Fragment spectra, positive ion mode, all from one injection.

add_spectrum(title="F1", z="1+", prec_mz=256.1769, peaks={98.060: (142, "C5H8NO+"), 105.033: (245, "C7H5O+"), 110.071: (112, "C5H8N3+"), 120.083: 79, 124.111: (68, "C8H14N+"), 127.086: (96, "C6H11N2O+"), 152.106: 163, 163.076: 78, 167.116: 76, 169.106: 47, 169.134: (611, "C9H17N2O+ (C2H5N3O lost)"), 170.139: 115, 173.012: 53, 195.115: (243, "C10H15N2O2+ (CH7N3 lost)"), 196.143: (58, "C10H18N3O+ (CH4N2O lost)"), 197.009: 52, 197.129: (1000, "C10H17N2O2+ (CH5N3 lost)"), 198.131: 109, 215.024: 91, 239.148: (53, "C11H19N4O2+ (NH3 lost)"), 256.176: (163, "C11H22N5O2+ (precursor)")})
Annotation: C11H22N5O2+; most likely C11H21N5O2 as [M+H]+. No structure assigned. Class: Carboxylic acids and derivatives. Retention time: 0.5 min.
Chance of each structure for C11H21N5O2 [M+H]+: CC(C)C1NC(=O)C(CCCNC(=N)N)NC1=O (in silico) (0.17); other (0.83)

add_spectrum(title="F2", z="1+", prec_mz=166.0864, peaks={77.039: 40, 79.054: (39, "C6H7+ from *c1ccccc1"), 91.054: (73, "C7H7+ benzyl/tropylium"), 93.069: (71, "C7H9+ from *Cc1ccccc1"), 95.049: (68, "C6H7O+ (C3H5NO lost)"), 103.054: (779, "C8H7+ (CH5NO2 lost)"), 104.057: 62, 105.044: 120, 107.049: 26, 119.072: 21, 120.080: (1000, "C8H10N+ phenylalanine immonium"), 121.084: 88})
Annotation: [M+H]+ of Phenylalanine (C9H11NO2); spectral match. NC(Cc1ccccc1)C(=O)O. Retention time: 0.5 min.

add_spectrum(title="F3", z="1+", prec_mz=391.1965, peaks={84.081: (334, "C5H10N+"), 91.054: (174, "C7H7+"), 92.056: 25, 120.083: (50, "C8H10N+"), 129.101: (416, "C6H13N2O+"), 130.064: (210, "C9H8N+"), 130.086: (320, "C6H12NO2+"), 131.070: 22, 147.112: (275, "C6H15N2O2+"), 148.095: 21, 157.076: (104, "C10H9N2+"), 158.059: 61, 164.106: 21, 175.086: (834, "C10H11N2O+"), 176.090: 93, 189.104: 26, 203.081: (954, "C11H11N2O2+"), 204.085: 129, 215.057: 23, 230.141: (56, "C11H20NO4+"), 233.074: 45, 244.128: 36, 245.092: (1000, "C13H13N2O3+"), 246.092: (114, "C17H12NO+"), 258.141: 27, 307.164: 22, 355.181: 38, 391.197: (473, "C19H27N4O5+ (precursor)")})
Annotation: C19H27N4O5+; most likely C19H26N4O5 as [M+H]+. No structure assigned. Retention time: 0.8 min.
Chance of each structure for C19H26N4O5 [M+H]+: NCCCCC(NC(=O)CC1NC(=O)C(Cc2ccccc2)NC1=O)C(=O)O (in silico) (0.19); other (0.81)

add_spectrum(title="F4", z="1+", prec_mz=270.1917, peaks={85.040: 21, 86.096: 36, 98.059: 191, 105.035: 26, 113.107: (56, "C6H13N2+"), 138.127: (104, "C9H16N+"), 141.103: (66, "C7H13N2O+"), 165.139: 23, 166.122: (143, "C10H16NO+"), 167.126: 25, 183.149: (547, "C10H19N2O+ (C2H5N3O lost)"), 184.153: 48, 210.156: 26, 211.144: (1000, "C11H19N2O2+ (CH5N3 lost)"), 212.146: 80, 253.168: (55, "C12H21N4O2+ (NH3 lost)"), 270.192: (176, "C12H24N5O2+ (precursor)")})
Annotation: C12H24N5O2+; most likely C12H23N5O2 as [M+H]+. No structure assigned. Class: Carboxylic acids and derivatives. Retention time: 0.8 min.
Chance of each structure for C12H23N5O2 [M+H]+: cyclo(L-Leu-Arg), CC(C)CC1NC(=O)C(CCCNC(=N)N)NC1=O (0.44); CCC(C)C1NC(=O)C(CCCNC(=N)N)NC1=O (in silico) (0.07); other (0.49)

add_spectrum(title="F5", z="1+", prec_mz=462.2430, peaks={86.097: 36, 164.106: (56, "C10H14NO+"), 165.110: 25, 167.082: 29, 178.121: 30, 187.107: (140, "C8H15N2O3+"), 194.118: (80, "C11H16NO2+"), 212.128: (202, "C11H18NO3+"), 213.131: 46, 214.147: 21, 230.139: (1000, "C11H20NO4+"), 231.141: 164, 248.148: (137, "C11H22NO5+"), 249.155: 21, 255.128: 24, 261.108: 23, 261.160: 64, 265.118: 28, 291.168: 35, 300.192: 39, 309.184: 61, 313.139: (85, "C14H21N2O6+"), 378.201: (184, "C19H28N3O5+ (CH8O4 lost)"), 379.205: 55, 408.208: 74, 409.213: 25, 426.223: (271, "C20H32N3O7+ (2 H2O lost)"), 427.224: 59, 444.233: (74, "C20H34N3O8+ (H2O lost)")})
Annotation: C20H36N3O9+; most likely C20H35N3O9 as [M+H]+. No structure assigned. Class: Carboxylic acids and derivatives. Retention time: 0.8 min.
Chance of each structure for C20H35N3O9 [M+H]+: CCC(C)C(NCC(=O)C(O)C(O)C(O)CO)C(=O)N1CCCC1C(=O)NC(C)C(=O)O (in silico) (0.09); CC(C)CC(NCC(=O)C(O)C(O)C(O)CO)C(=O)N1CCCC1C(=O)NC(C)C(=O)O (in silico) (0.09); other (0.82)

add_spectrum(title="F6", z="1+", prec_mz=205.0966, peaks={91.054: (62, "C7H7+"), 115.054: (188, "C9H7+ (C2H6N2O2 lost)"), 116.061: 36, 117.058: 112, 118.065: (879, "C8H8N+ from *c1c[nH]c2ccccc12"), 119.068: 81, 130.065: (186, "C9H8N+ indolylmethyl (quinolinium)"), 132.080: (318, "C9H10N+ from *Cc1c[nH]c2ccccc12"), 133.083: 22, 142.065: (203, "C10H8N+ (CH5NO2 lost)"), 143.072: 455, 144.080: (445, "C10H10N+ (CH3NO2 lost)"), 145.082: 42, 146.060: (1000, "C9H8NO+ (C2H5NO lost)"), 147.063: 83, 155.060: 55, 159.092: (147, "C10H11N2+ tryptophan immonium"), 160.076: 31, 160.096: 20, 170.060: (159, "C11H8NO+ (H2O + NH3 lost)"), 171.064: 21, 188.071: (129, "C11H10NO2+ (NH3 lost)"), 189.075: 22})
Annotation: [M+H]+ of Tryptophan (C11H12N2O2); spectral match. NC(Cc1c[nH]c2ccccc12)C(=O)O A positional isomer or stereoisomer could give the same spectrum. Class: Organoheterocyclic compounds / Indoles and derivatives. Retention time: 0.9 min.

add_spectrum(title="F7", z="1+", prec_mz=229.1178, peaks={69.071: (46, "C5H9+"), 70.064: (80, "C4H8N+"), 72.081: (380, "C4H10N+"), 84.044: (1000, "C4H6NO+"), 86.096: (570, "C5H12N+"), 105.034: (210, "C7H5O+"), 116.070: (345, "C5H10NO2+"), 117.075: 44, 118.086: (175, "C5H12NO2+"), 138.092: (113, "C8H12NO+ (C2H5NO3 lost)"), 149.058: (314, "C4H9N2O4+ (C6H8 lost)"), 167.069: (88, "C9H11O3+ (CH6N2O lost)"), 183.111: (125, "C9H15N2O2+ (CH2O2 lost)")})
Annotation: C10H17N2O4+; most likely C10H16N2O4 as [M+H]+. No structure assigned. Class: Carboxylic acids and derivatives. Retention time: 1.0 min.
Chance of each structure for C10H16N2O4 [M+H]+: Pyroglutamylvaline, CC(C)C(NC(=O)C1CCC(=O)N1)C(=O)O (0.23); Hydroxyprolyl-Proline, O=C(O)C1CCCN1C(=O)C1CC(O)CN1 (0.03); CC(C)C(N)C(=O)N1C(=O)CCC1C(=O)O (0.03); other (0.71)

add_spectrum(title="F8", z="1+", prec_mz=357.1754, peaks={70.028: 22, 74.025: 36, 84.044: (232, "C4H6NO+"), 86.096: (574, "C5H12N+"), 87.056: (239, "C3H7N2O+"), 88.038: 52, 95.048: 31, 105.033: (369, "C7H5O+"), 116.033: (114, "C4H6NO3+"), 125.094: 22, 129.065: (297, "C5H9N2O2+"), 130.068: 30, 133.060: (822, "C4H9N2O3+"), 134.062: 22, 141.103: (54, "C7H13N2O+"), 163.037: 22, 163.074: 308, 169.099: (40, "C8H13N2O2+"), 169.132: 38, 173.048: 22, 180.090: 45, 188.070: 27, 197.015: 23, 197.128: (1000, "C10H17N2O2+"), 198.130: 80, 199.062: 36, 211.109: (106, "C10H15N2O3+"), 217.076: 78, 229.117: 32, 235.087: 28, 276.119: 22, 285.072: 43, 303.092: 21, 340.116: 22})
Annotation: C15H25N4O6+; most likely C15H24N4O6 as [M+H]+. No structure assigned. Retention time: 1.0 min.
Chance of each structure for C15H24N4O6 [M+H]+: CCC(C)C(NC(=O)C1CCC(=O)N1)C(=O)NC(CC(N)=O)C(=O)O (in silico) (0.16); CC(C)CC(NC(=O)C1CCC(=O)N1)C(=O)NC(CC(N)=O)C(=O)O (in silico) (0.04); other (0.80)

add_spectrum(title="F9", z="1+", prec_mz=472.2016, peaks={86.096: (119, "C5H12N+"), 87.054: 85, 88.039: (68, "C3H6NO2+"), 110.070: (72, "C5H8N3+"), 116.036: (101, "C4H6NO3+"), 129.065: (202, "C5H9N2O2+"), 133.061: (812, "C4H9N2O3+"), 157.059: 78, 158.047: (84, "C7H4N5+"), 185.055: (322, "C7H9N2O4+"), 197.015: 54, 197.128: (1000, "C10H17N2O2+"), 198.130: 133, 202.083: (192, "C7H12N3O4+"), 203.065: 122, 208.074: 59, 213.049: 84, 217.077: 76, 218.088: (60, "C6H12N5O4+"), 225.121: (73, "C6H17N4O5+"), 230.079: (251, "C8H12N3O5+"), 231.060: 522, 233.075: 142, 248.087: (731, "C8H14N3O6+"), 260.098: 182, 261.110: 87, 306.108: 55, 369.144: 68, 377.178: 54, 419.189: 54})
Annotation: C19H30N5O9+; most likely C19H29N5O9 as [M+H]+. No structure assigned. Retention time: 1.1 min.

add_spectrum(title="F10", z="1+", prec_mz=391.2056, peaks={86.096: 25, 116.070: (80, "C5H10NO2+"), 128.107: 31, 150.091: (105, "C9H12NO+"), 154.086: 35, 156.101: 21, 164.106: (98, "C10H14NO+"), 170.117: 23, 180.100: 54, 182.117: (91, "C10H16NO2+"), 184.095: 29, 194.117: (42, "C11H16NO2+"), 198.111: (139, "C10H16NO3+"), 210.112: 37, 212.127: (156, "C11H18NO3+"), 213.133: 30, 216.122: (352, "C10H18NO4+"), 229.154: (47, "C11H21N2O3+"), 230.138: (1000, "C11H20NO4+"), 231.141: 110, 231.167: 36, 242.100: 46, 248.149: (81, "C11H22NO5+"), 258.133: 39, 276.144: 22, 307.164: (201, "C16H23N2O4+ (CH8O4 lost)"), 308.165: 42, 309.179: 194, 310.183: 39, 337.175: 26, 339.190: 64, 355.185: (220, "C17H27N2O6+ (2 H2O lost)"), 356.188: 39, 357.200: 99, 373.195: (62, "C17H29N2O7+ (H2O lost)"), 375.213: 22})
Annotation: C17H31N2O8+; most likely C17H30N2O8 as [M+H]+. No structure assigned. Class: Carboxylic acids and derivatives. Retention time: 1.3 min.
Chance of each structure for C17H30N2O8 [M+H]+: CC(C)CC(NCC(=O)C(O)C(O)C(O)CO)C(=O)N1CCCC1C(=O)O (in silico) (0.12); CCC(C)C(NCC(=O)C(O)C(O)C(O)CO)C(=O)N1CCCC1C(=O)O (in silico) (0.04); other (0.84)

add_spectrum(title="F11", z="1+", prec_mz=291.0847, peaks={119.047: 69, 123.043: (700, "C7H7O2+"), 124.047: 52, 139.038: (1000, "C7H7O3+"), 140.041: 102, 144.099: 35, 147.044: (265, "C9H7O2+"), 148.046: 58, 161.059: (158, "C10H9O2+"), 163.033: 38, 165.053: (103, "C9H9O3+"), 177.054: (34, "C10H9O3+"), 179.070: (72, "C10H11O3+"), 189.055: (61, "C11H9O3+"), 197.011: 55, 207.063: (171, "C11H11O4+ (C4H4O2 lost)"), 215.021: 47, 259.114: 54})
Annotation: Level 2: epicatechin | C15H14O6 | [M+H]+ | Oc1cc(O)c2c(c1)OC(c1ccc(O)c(O)c1)C(O)C2 The isomer 3`,4,4`,5,7-Pentahydroxyflavan (Oc1cc(O)c2c(c1)OC(c1ccc(O)c(O)c1)CC2O) fits about as well. Retention time: 1.4 min.

add_spectrum(title="F12", z="1+", prec_mz=247.1065, peaks={128.060: 54, 129.069: (239, "C10H9+"), 130.065: (184, "C9H8N+"), 131.070: 54, 132.080: (89, "C9H10N+"), 144.080: (167, "C10H10N+"), 146.060: (153, "C9H8NO+"), 154.064: (48, "C11H8N+ (C2H7NO3 lost)"), 155.071: (62, "C8H11O3+ (C5H4N2 lost)"), 156.080: (1000, "C11H10N+ (C2H5NO3 lost)"), 157.084: 69, 160.075: (45, "C10H10NO+ (C3H5NO2 lost)"), 168.078: 51, 170.057: 78, 174.091: (92, "C11H12NO+ (C2H3NO2 lost)"), 183.093: (51, "C12H11N2+ (CH2O2 + H2O lost)"), 184.074: 83, 188.070: (47, "C11H10NO2+ (C2H5NO lost)"), 197.012: 58, 215.020: 36, 217.075: 36, 230.079: (51, "C13H12NO3+ (NH3 lost)")})
Annotation: C13H15N2O3+; most likely C13H14N2O3 as [M+H]+. No structure assigned. Retention time: 1.5 min.
Chance of each structure for C13H14N2O3 [M+H]+: O=C(O)C1Cc2c([nH]c3ccccc23)C(CO)N1 (0.38); 3-(2-acetyl-1H-indol-3-yl)-2-aminopropanoic acid, CC(=O)c1[nH]c2ccccc2c1CC(N)C(=O)O (0.04); 3-(3-acetylindol-3-yl)-2-aminopropanoic acid, CC(=O)C1(CC(N)C(=O)O)C=Nc2ccccc21 (0.03); other (0.55)

add_spectrum(title="F13", z="1+", prec_mz=393.2200, peaks={86.095: (54, "C5H12N+"), 98.095: 38, 116.070: (91, "C5H10NO2+"), 127.039: 38, 129.100: 46, 150.090: (318, "C9H12NO+"), 154.085: 36, 159.088: 32, 164.105: 115, 180.101: (67, "C10H14NO2+"), 182.117: (53, "C10H16NO2+"), 184.095: (44, "C9H14NO3+"), 194.117: (63, "C11H16NO2+"), 198.112: (169, "C10H16NO3+"), 210.112: (74, "C11H16NO3+"), 212.127: (179, "C11H18NO3+"), 213.130: 41, 216.121: (512, "C10H18NO4+"), 217.126: 47, 229.152: 48, 230.137: (1000, "C11H20NO4+"), 231.139: 123, 234.132: 34, 242.102: 55, 248.147: (85, "C11H22NO5+"), 258.130: 55, 307.165: (201, "C16H23N2O4+ (CH10O4 lost)"), 308.163: 57, 309.179: 527, 310.183: 104, 339.186: 73, 355.182: 201, 356.185: 54, 357.200: (114, "C17H29N2O6+ (2 H2O lost)"), 373.192: 49, 375.208: 39})
Annotation: C17H33N2O8+; most likely C17H32N2O8 as [M+H]+. No structure assigned. Class: Carboxylic acids and derivatives. Retention time: 1.6 min.

add_spectrum(title="F14", z="1+", prec_mz=391.2042, peaks={86.097: 38, 98.095: 38, 116.069: (98, "C5H10NO2+"), 128.105: 34, 129.101: (44, "C6H13N2O+"), 138.053: 26, 144.062: 24, 150.090: (172, "C9H12NO+"), 164.105: 79, 168.100: 36, 170.118: 25, 180.101: (43, "C10H14NO2+"), 182.116: (41, "C10H16NO2+"), 194.078: 23, 194.115: 39, 198.111: (109, "C10H16NO3+"), 210.109: 44, 212.127: (170, "C11H18NO3+"), 213.131: 35, 216.121: 252, 229.151: 40, 230.137: (1000, "C11H20NO4+"), 231.140: 97, 242.101: (52, "C11H16NO5+"), 248.145: 86, 258.132: 26, 263.172: 25, 307.163: 223, 308.165: 51, 309.178: 265, 310.181: 28, 339.193: 45, 355.183: 206, 356.185: 62, 357.198: 37, 373.196: (81, "C17H29N2O7+ (H2O lost)")})
Annotation: C17H31N2O8+; most likely C17H30N2O8 as [M+H]+. No structure assigned. Class: Carboxylic acids and derivatives. Retention time: 1.6 min.
Chance of each structure for C17H30N2O8 [M+H]+: CC(C)CC(NCC(=O)C(O)C(O)C(O)CO)C(=O)N1CCCC1C(=O)O (in silico) (0.12); CCC(C)C(NCC(=O)C(O)C(O)C(O)CO)C(=O)N1CCCC1C(=O)O (in silico) (0.04); other (0.84)

add_spectrum(title="F15", z="1+", prec_mz=295.1621, peaks={91.054: (103, "C7H7+"), 105.031: (47, "C2H5N2O3+"), 119.048: (189, "C8H7O+"), 136.074: 1000, 137.078: 118, 160.989: 44, 197.011: 58, 215.021: 163})
Annotation: [M+H]+ of C15H22N2O4: H-Tyr-Leu-OH, CC(C)CC(NC(=O)C(N)Cc1ccc(O)cc1)C(=O)O, or an isomer much like it. Class: Carboxylic acids and derivatives. Retention time: 2.1 min.
Chance of each structure for C15H22N2O4 [M+H]+: H-Tyr-Leu-OH, CC(C)CC(NC(=O)C(N)Cc1ccc(O)cc1)C(=O)O (0.40); H-Tyr-Ile-OH, CCC(C)C(NC(=O)C(N)Cc1ccc(O)cc1)C(=O)O (0.09); other (0.51)

add_spectrum(title="F16", z="1+", prec_mz=199.0943, peaks={91.051: 72, 95.047: 206, 99.042: (54, "C5H7O2+"), 105.042: 86, 108.019: 103, 111.077: 42, 119.049: (48, "C8H7O+ (C2H8O3 lost)"), 121.039: 58, 135.082: (77, "C9H11O+ (CH2O2 + H2O lost)"), 141.055: (45, "C7H9O3+ (C3H6O lost)"), 151.039: (1000, "C8H7O3+ (C2H8O lost)"), 152.043: 116, 197.008: 44})
Annotation: C10H15O4+; most likely C10H14O4 as [M+H]+. No structure assigned. Retention time: 2.3 min.

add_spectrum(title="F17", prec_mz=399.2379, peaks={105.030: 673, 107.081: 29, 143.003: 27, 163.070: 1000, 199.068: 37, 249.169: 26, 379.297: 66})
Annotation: Unassigned. Retention time: 6.8 min.

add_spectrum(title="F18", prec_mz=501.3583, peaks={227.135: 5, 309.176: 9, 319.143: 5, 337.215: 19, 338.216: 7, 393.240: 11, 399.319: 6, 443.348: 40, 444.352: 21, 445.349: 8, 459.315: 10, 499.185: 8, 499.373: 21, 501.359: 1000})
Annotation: Not annotated. Retention time: 7.6 min.

add_spectrum(title="F19", z="1+", prec_mz=538.5236, peaks={252.272: (137, "C17H34N+"), 253.274: 22, 264.272: (1000, "C18H34N+"), 265.275: 206, 282.283: (165, "C18H36NO+"), 283.288: 33, 381.803: 40, 426.801: 30, 520.515: (29, "C34H66NO2+ (H2O lost)")})
Annotation: Cer 18:1;O2/16:0, C34H67NO3, [M+H]+ (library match). Double-bond positions are not determined. Compound class: ceramide. Retention time: 10.8 min.

add_spectrum(title="F20", z="1+", prec_mz=124.0873, peaks={77.041: 19, 79.057: 19, 83.060: (362, "C4H7N2+ (C2H3N lost)"), 84.062: 42, 96.080: 25, 97.076: (19, "C5H9N2+ (HCN lost)"), 105.044: 35, 106.065: 26, 107.060: (109, "C6H7N2+ (NH3 lost)"), 108.069: 23, 121.087: 21, 122.097: 92, 124.087: (1000, "C6H10N3+ (precursor)")})
Annotation: Composition C6H10N3+; not identified further. Class: Diazines. Retention time: 12.2 min.

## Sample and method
Organism: Homo sapiens
Mass spectrometer: maXis
Preparation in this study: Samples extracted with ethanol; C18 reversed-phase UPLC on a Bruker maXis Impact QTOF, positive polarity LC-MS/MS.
Clinical group: healthy late preterm infant
Method: C18 RP-UPLC maXis Impact positive mode
Material: feces
